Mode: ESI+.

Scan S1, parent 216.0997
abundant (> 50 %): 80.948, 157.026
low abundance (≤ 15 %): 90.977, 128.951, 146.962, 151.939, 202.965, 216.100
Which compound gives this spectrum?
Ion formula C11H15NNaO2+; adduct and structure open. This ion alone may not settle the call. Eluted at 15 s.

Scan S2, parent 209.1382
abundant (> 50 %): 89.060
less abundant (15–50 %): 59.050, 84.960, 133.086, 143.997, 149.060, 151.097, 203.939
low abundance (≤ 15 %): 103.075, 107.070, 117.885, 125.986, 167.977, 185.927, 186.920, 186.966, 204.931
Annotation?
Ion C9H21O5+, likely [M+H]+ of C9H20O5; structure open. Likely class: Organooxygen compounds. Eluted at 62 s.
Ranked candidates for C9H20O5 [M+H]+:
- 11% COCCOCCOCCOCCO
- 7% 2-[2-[2-(2-hydroxyethoxy)ethoxy]ethoxy]propan-1-ol, CC(CO)OCCOCCOCCO (in silico)
- 4% 3-[2-[2-(2-hydroxyethoxy)ethoxy]ethoxy]propan-1-ol, OCCCOCCOCCOCCO (in silico)
- 78% not listed

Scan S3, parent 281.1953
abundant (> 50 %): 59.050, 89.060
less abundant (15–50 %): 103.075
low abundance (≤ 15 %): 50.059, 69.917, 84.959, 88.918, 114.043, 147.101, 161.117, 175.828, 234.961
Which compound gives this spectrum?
Peaks explained: 147.101 C7H15O3+, 103.075 C5H11O2+, 89.060 C4H9O2+, 59.050 C3H7O+. Ion C13H29O6+, likely [M+H]+ of C13H28O6; structure open. Likely class: Organooxygen compounds. Eluted at 227 s.

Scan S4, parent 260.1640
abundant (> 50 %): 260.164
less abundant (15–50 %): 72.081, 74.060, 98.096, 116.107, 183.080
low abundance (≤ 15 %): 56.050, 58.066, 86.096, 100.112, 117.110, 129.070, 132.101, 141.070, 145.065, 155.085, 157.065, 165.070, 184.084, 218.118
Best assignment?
Ion C16H22NO2+, likely [M+H]+ of C16H21NO2; structure open. Likely class: Naphthalenes. Eluted at 279 s.

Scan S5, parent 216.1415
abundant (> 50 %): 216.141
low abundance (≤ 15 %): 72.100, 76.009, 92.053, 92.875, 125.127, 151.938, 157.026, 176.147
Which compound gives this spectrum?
Unknown. Eluted at 294 s.

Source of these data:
MS platform: Q Exactive
Preparation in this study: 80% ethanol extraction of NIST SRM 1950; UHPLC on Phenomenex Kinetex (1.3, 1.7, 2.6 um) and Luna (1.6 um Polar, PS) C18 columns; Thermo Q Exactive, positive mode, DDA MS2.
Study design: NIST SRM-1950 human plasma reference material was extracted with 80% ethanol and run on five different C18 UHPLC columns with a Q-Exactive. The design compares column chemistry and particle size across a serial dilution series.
Run type: pooled QC
Method: Kinetex 1.7 um C18
Study: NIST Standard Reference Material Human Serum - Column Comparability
